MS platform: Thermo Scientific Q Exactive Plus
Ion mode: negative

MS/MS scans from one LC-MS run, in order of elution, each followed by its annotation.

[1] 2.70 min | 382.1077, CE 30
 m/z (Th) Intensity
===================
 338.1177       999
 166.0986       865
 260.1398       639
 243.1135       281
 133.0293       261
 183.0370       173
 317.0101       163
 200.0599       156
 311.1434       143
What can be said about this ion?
C16H20N3O6S-; most likely C16H21N3O6S as [M-H]-. No structure assigned. Likely class: Carboxylic acids and derivatives.
Candidates for C16H21N3O6S [M-H]-, with the chance of each: CC(C)(S)C(N=CC(NC(=O)C(N)c1ccc(O)cc1)C(=O)O)C(=O)O, p=26% | amoxicilloic acid, CC1(C)SC(C(NC(=O)C(N)c2ccc(O)cc2)C(=O)O)NC1C(=O)O, p=26% | other, p=48%
Peak assignments: 338.1177: C15H20N3O4S- loss of CO2 | 260.1398: C14H18N3O2- loss of C2H2O4S | 243.1135: C14H15N2O2- loss of C2H5NO4S | 200.0599: C5H14NO5S- loss of C11H6N2O | 166.0986: C8H12N3O- | 133.0293: C8H5O2-

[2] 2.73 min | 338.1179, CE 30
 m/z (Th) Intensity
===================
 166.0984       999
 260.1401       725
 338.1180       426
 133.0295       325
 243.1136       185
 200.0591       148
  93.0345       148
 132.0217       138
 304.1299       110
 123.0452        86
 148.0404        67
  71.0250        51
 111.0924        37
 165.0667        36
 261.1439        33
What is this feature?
Composition C15H20N3O4S-; not identified further. Likely class: Carboxylic acids and derivatives. Possibly an in-source product of 1.
Peak assignments: 338.1180: precursor | 304.1299: C15H18N3O4- loss of H2S | 260.1401: C14H18N3O2- loss of CH2O2S | 243.1136: C14H15N2O2- loss of CH5NO2S | 200.0591: C11H8N2O2-• | 166.0984: C8H12N3O- loss of C7H8O3S | 148.0404: C8H6NO2- loss of C7H14N2O2S | 133.0295: C8H5O2- | 123.0452: C7H7O2- | 93.0345: C6H5O- | 71.0250: C2H3N2O-

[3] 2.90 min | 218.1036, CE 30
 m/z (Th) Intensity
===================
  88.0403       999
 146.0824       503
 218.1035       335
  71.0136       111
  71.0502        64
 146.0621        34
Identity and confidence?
[M-H]- of C9H17NO5: pantothenic acid, CC(C)(CO)C(O)C(=O)NCCC(=O)O. Likely class: Organooxygen compounds.
Candidates for C9H17NO5 [M-H]-, with the chance of each: pantothenic acid, CC(C)(CO)C(O)C(=O)NCCC(=O)O, p=97% | other, p=3%
Peak assignments: 218.1035: precursor | 146.0824: C6H12NO3- from *NC(=O)C(O)C(C)(C)CO | 88.0403: C3H6NO2- loss of C6H10O3 | 71.0502: C4H7O- from *C(C)(C)CO | 71.0136: C3H3O2- loss of C6H13NO3

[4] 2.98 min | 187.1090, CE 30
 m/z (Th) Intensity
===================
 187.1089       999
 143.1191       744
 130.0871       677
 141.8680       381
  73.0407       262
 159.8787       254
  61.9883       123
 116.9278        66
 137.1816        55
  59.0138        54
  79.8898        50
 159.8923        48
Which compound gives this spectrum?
Composition C8H15N2O3-; not identified further. Likely class: Carboxylic acids and derivatives.
Peak assignments: 187.1089: precursor | 143.1191: C7H15N2O- loss of CO2 | 130.0871: C6H12NO2- loss of C2H3NO | 73.0407: C2H5N2O- loss of C6H10O2 | 59.0138: C2H3O2- loss of C6H12N2O

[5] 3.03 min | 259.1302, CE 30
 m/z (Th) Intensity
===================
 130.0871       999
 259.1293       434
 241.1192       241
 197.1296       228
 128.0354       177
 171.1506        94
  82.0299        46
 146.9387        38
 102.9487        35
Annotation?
C11H19N2O5-; most likely C11H20N2O5 as [M-H]-. No structure assigned. Likely class: Carboxylic acids and derivatives.
Candidates for C11H20N2O5 [M-H]-, with the chance of each: Glu-Leu, CC(C)CC(NC(=O)C(N)CCC(=O)O)C(=O)O, p=18% | glutamylisoleucine, CCC(C)C(NC(=O)C(N)CCC(=O)O)C(=O)O, p=11% | other, p=71%
Peak assignments: 259.1293: precursor | 241.1192: C11H17N2O4- loss of H2O | 197.1296: C10H17N2O2- loss of CH2O3 | 171.1506: C9H19N2O- loss of C2O4 | 130.0871: C6H12NO2- loss of C5H7NO3 | 128.0354: C5H6NO3- loss of C6H13NO2 | 82.0299: C4H4NO- loss of C7H15NO4

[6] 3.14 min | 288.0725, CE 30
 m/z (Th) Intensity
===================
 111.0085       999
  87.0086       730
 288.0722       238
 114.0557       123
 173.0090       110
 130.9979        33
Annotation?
C11H14NO8-; most likely C11H15NO8 as [M-H]-. No structure assigned. Likely class: Carboxylic acids and derivatives.
Candidates for C11H15NO8 [M-H]-, with the chance of each: O=C(O)CC(O)(CC(=O)N1CCCC1C(=O)O)C(=O)O (in silico), p=5% | O=C(O)CC(O)(CC(=O)OC(=O)C1CCCN1)C(=O)O (in silico), p=4% | C=CC(=O)NCCOC(=O)CC(O)(CC(=O)O)C(=O)O (in silico), p=3% | other, p=88%
Peak assignments: 288.0722: precursor | 173.0090: C6H5O6- loss of C5H9NO2 | 114.0557: C5H8NO2- loss of C6H6O6 | 111.0085: C5H3O3- loss of C6H11NO5 | 87.0086: C3H3O3-

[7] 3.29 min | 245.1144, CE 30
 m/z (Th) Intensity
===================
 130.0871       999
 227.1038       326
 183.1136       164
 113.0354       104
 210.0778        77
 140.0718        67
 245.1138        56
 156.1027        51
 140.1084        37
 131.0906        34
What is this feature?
C10H17N2O5-; most likely C10H18N2O5 as [M-H]-. No structure assigned. Likely class: Carboxylic acids and derivatives.
Candidates for C10H18N2O5 [M-H]-, with the chance of each: aspartylleucine, CC(C)CC(NC(=O)C(N)CC(=O)O)C(=O)O, p=16% | Asp-Ile, CCC(C)C(NC(=O)C(N)CC(=O)O)C(=O)O, p=14% | other, p=70%
Peak assignments: 245.1138: precursor | 227.1038: C10H15N2O4- loss of H2O | 210.0778: C10H12NO4- loss of H2O + NH3 | 183.1136: C9H15N2O2- loss of CH2O3 | 156.1027: C8H14NO2- loss of C2H3NO3 | 140.0718: C7H10NO2- loss of C3H7NO3 | 130.0871: C6H12NO2- loss of C4H5NO3 | 113.0354: C4H5N2O2- loss of C6H12O3

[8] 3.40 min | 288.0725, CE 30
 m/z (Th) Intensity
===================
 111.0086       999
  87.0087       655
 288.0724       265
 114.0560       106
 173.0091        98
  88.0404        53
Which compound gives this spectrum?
C11H14NO8-; most likely C11H15NO8 as [M-H]-. No structure assigned. Likely class: Carboxylic acids and derivatives.
Candidates for C11H15NO8 [M-H]-, with the chance of each: O=C(O)CC(O)(CC(=O)N1CCCC1C(=O)O)C(=O)O (in silico), p=5% | O=C(O)CC(O)(CC(=O)OC(=O)C1CCCN1)C(=O)O (in silico), p=4% | C=CC(=O)NCCOC(=O)CC(O)(CC(=O)O)C(=O)O (in silico), p=3% | other, p=88%
Peak assignments: 288.0724: precursor | 173.0091: C6H5O6- loss of C5H9NO2 | 114.0560: C5H8NO2- loss of C6H6O6 | 111.0086: C5H3O3- loss of C6H11NO5 | 88.0404: C3H6NO2- | 87.0087: C3H3O3-

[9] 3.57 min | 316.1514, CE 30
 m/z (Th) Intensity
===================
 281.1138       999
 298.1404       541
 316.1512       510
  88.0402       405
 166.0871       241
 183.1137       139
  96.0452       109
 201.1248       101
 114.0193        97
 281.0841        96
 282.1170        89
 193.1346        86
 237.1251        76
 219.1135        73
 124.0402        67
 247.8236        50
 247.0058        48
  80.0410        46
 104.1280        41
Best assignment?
C13H22N3O6-; most likely C13H23N3O6 as [M-H]-. No structure assigned.
Candidates for C13H23N3O6 [M-H]-, with the chance of each: Asp-Leu-Ala, CC(C)CC(NC(=O)C(N)CC(=O)O)C(=O)NC(C)C(=O)O, p=30% | Asp-Ile-Ala, CCC(C)C(NC(=O)C(N)CC(=O)O)C(=O)NC(C)C(=O)O, p=12% | other, p=58%
Peak assignments: 316.1512: precursor | 298.1404: C13H20N3O5- loss of H2O | 281.1138: C13H17N2O5- loss of H2O + NH3 | 237.1251: C12H17N2O3- loss of CH5NO3 | 219.1135: C12H15N2O2- loss of CH7NO4 | 201.1248: C9H17N2O3- loss of C4H5NO3 | 193.1346: C11H17N2O- loss of C2H5NO5 | 183.1137: C9H15N2O2- loss of C4H7NO4 | 166.0871: C9H12NO2- loss of C4H10N2O4 | 124.0402: C6H6NO2- loss of C7H16N2O4 | 114.0193: C4H4NO3- | 96.0452: C5H6NO- | 88.0402: C3H6NO2-

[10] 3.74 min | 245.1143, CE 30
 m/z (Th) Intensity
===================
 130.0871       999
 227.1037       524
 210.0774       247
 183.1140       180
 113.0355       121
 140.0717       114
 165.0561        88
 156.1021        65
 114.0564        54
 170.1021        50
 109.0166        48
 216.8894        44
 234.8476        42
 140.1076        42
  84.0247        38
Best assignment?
C10H17N2O5-; most likely C10H18N2O5 as [M-H]-. No structure assigned. Likely class: Carboxylic acids and derivatives.
Candidates for C10H18N2O5 [M-H]-, with the chance of each: aspartylleucine, CC(C)CC(NC(=O)C(N)CC(=O)O)C(=O)O, p=16% | Asp-Ile, CCC(C)C(NC(=O)C(N)CC(=O)O)C(=O)O, p=14% | other, p=70%
Peak assignments: 227.1037: C10H15N2O4- loss of H2O | 210.0774: C10H12NO4- loss of H2O + NH3 | 183.1140: C9H15N2O2- loss of CH2O3 | 165.0561: C9H9O3- loss of CH8N2O2 | 156.1021: C8H14NO2- loss of C2H3NO3 | 140.1076: C8H14NO- loss of C2H3NO4 | 140.0717: C7H10NO2- loss of C3H7NO3 | 130.0871: C6H12NO2- loss of C4H5NO3 | 114.0564: C5H8NO2- loss of C5H9NO3 | 113.0355: C4H5N2O2- loss of C6H12O3

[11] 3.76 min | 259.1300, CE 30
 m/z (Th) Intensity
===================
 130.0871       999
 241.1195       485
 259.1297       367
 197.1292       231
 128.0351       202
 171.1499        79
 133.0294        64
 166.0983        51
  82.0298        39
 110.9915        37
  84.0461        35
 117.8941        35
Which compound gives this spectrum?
Composition C11H19N2O5-; not identified further. Likely class: Carboxylic acids and derivatives.
Peak assignments: 259.1297: precursor | 241.1195: C11H17N2O4- loss of H2O | 197.1292: C10H17N2O2- loss of CH2O3 | 171.1499: C9H19N2O- loss of C2O4 | 133.0294: C8H5O2- loss of C3H14N2O3 | 130.0871: C6H12NO2- loss of C5H7NO3 | 128.0351: C5H6NO3- loss of C6H13NO2

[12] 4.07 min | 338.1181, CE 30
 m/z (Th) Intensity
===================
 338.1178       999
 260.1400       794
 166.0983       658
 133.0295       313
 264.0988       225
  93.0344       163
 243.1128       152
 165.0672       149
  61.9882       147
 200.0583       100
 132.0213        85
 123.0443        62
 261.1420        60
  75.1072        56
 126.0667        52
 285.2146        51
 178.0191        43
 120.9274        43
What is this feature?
Composition C15H20N3O4S-; not identified further.
Peak assignments: 338.1178: precursor | 264.0988: C12H14N3O4- loss of C3H6S | 260.1400: C14H18N3O2- loss of CH2O2S | 243.1128: C14H15N2O2- loss of CH5NO2S | 200.0583: C11H8N2O2-• | 166.0983: C8H12N3O- loss of C7H8O3S | 165.0672: C8H9N2O2- loss of C7H11NO2S | 133.0295: C8H5O2- | 126.0667: C5H8N3O- | 123.0443: C7H7O2- | 93.0344: C6H5O-

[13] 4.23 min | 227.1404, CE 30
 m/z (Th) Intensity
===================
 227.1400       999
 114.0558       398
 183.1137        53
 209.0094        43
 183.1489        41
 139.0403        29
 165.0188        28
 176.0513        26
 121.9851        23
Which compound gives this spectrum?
C11H19N2O3-; most likely C11H20N2O3 as [M-H]-. No structure assigned. Likely class: Carboxylic acids and derivatives.
Candidates for C11H20N2O3 [M-H]-, with the chance of each: Leucylproline, CC(C)CC(N)C(=O)N1CCCC1C(=O)O, p=13% | H-Ile-Pro-OH, CCC(C)C(N)C(=O)N1CCCC1C(=O)O, p=8% | other, p=79%
Peak assignments: 227.1400: precursor | 183.1137: C9H15N2O2- loss of C2H4O | 139.0403: C7H7O3- loss of C4H12N2 | 114.0558: C5H8NO2- loss of C6H11NO

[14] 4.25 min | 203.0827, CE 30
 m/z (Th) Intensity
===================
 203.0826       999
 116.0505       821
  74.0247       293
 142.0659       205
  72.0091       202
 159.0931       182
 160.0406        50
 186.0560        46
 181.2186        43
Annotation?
C11H12N2O2, seen as [M-H]-. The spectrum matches Tryptophan, NC(Cc1c[nH]c2ccccc12)C(=O)O (MSI level 2). (Organoheterocyclic compounds / Indoles and derivatives).
Peak assignments: 203.0826: precursor | 186.0560: C11H8NO2- loss of NH3 | 159.0931: C10H11N2- loss of CO2 | 142.0659: C10H8N- loss of CH3NO2 | 116.0505: C8H6N- from *c1c[nH]c2ccccc12 | 74.0247: C2H4NO2- glycinate | 72.0091: C2H2NO2- loss of C9H9N

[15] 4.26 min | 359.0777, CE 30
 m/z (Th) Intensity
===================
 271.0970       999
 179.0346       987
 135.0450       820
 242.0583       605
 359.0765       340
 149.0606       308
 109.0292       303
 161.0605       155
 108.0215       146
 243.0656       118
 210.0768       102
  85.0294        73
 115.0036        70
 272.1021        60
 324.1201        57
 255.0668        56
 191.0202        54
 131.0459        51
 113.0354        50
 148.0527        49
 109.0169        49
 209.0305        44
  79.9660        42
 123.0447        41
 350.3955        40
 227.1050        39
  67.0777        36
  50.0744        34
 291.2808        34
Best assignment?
Composition C18H15O8-; not identified further. Likely class: Stilbenes.
Peak assignments: 359.0765: precursor | 271.0970: C16H15O4- loss of C2O4 | 255.0668: C15H11O4- loss of C3H4O4 | 243.0656: C14H11O4- loss of C4H4O4 | 242.0583: C14H10O4-• | 209.0305: C6H9O8- loss of C12H6 | 191.0202: C6H7O7- loss of C12H8O | 179.0346: C9H7O4- loss of C9H8O4 | 161.0605: C10H9O2- loss of C8H6O6 | 149.0606: C9H9O2- | 135.0450: C8H7O2- | 123.0447: C7H7O2- | 115.0036: C4H3O4- | 109.0292: C6H5O2- | 108.0215: C6H4O2-• | 85.0294: C4H5O2-

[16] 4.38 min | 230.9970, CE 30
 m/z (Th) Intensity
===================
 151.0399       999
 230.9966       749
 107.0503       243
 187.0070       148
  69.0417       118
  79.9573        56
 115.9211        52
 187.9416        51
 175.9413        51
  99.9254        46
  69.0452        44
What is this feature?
C8H7O6S-; most likely C8H8O6S as [M-H]-. No structure assigned.
Candidates for C8H8O6S [M-H]-, with the chance of each: 2-[4-(sulfooxy)phenyl]acetic acid, O=C(O)Cc1ccc(OS(=O)(=O)O)cc1, p=29% | 3-Hydroxyphenylaceitic acid sulfate, O=C(O)Cc1cccc(OS(=O)(=O)O)c1, p=4% | other, p=67%
Peak assignments: 230.9966: precursor | 187.0070: C7H7O4S- loss of CO2 | 151.0399: C8H7O3- loss of SO3 | 107.0503: C7H7O- loss of CO5S

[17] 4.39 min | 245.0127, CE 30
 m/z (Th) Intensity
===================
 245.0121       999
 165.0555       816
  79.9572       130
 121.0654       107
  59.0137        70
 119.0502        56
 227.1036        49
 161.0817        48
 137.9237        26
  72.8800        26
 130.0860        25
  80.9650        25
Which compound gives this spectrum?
C9H9O6S-; most likely C9H10O6S as [M-H]-. No structure assigned.
Candidates for C9H10O6S [M-H]-, with the chance of each: 2-[4-(sulfooxy)phenyl]propanoic acid, CC(C(=O)O)c1ccc(OS(=O)(=O)O)cc1, p=13% | 3-[4-(sulfooxy)phenyl]propanoic acid, O=C(O)CCc1ccc(OS(=O)(=O)O)cc1, p=12% | 3-(3-Hydroxyphenyl)propionic acid sulfate, O=C(O)CCc1cccc(OS(=O)(=O)O)c1, p=11% | other, p=64%
Peak assignments: 245.0121: precursor | 165.0555: C9H9O3- loss of SO3 | 121.0654: C8H9O- loss of CO5S | 119.0502: C8H7O- loss of CH2O5S | 59.0137: C2H3O2- loss of C7H6O4S

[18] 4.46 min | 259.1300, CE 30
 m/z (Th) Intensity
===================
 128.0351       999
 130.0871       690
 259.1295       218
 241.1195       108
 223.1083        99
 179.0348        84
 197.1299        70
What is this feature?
Composition C11H19N2O5-; not identified further. Likely class: Carboxylic acids and derivatives.
Peak assignments: 259.1295: precursor | 241.1195: C11H17N2O4- loss of H2O | 223.1083: C11H15N2O3- loss of 2 H2O | 197.1299: C10H17N2O2- loss of CH2O3 | 130.0871: C6H12NO2- loss of C5H7NO3 | 128.0351: C5H6NO3- loss of C6H13NO2
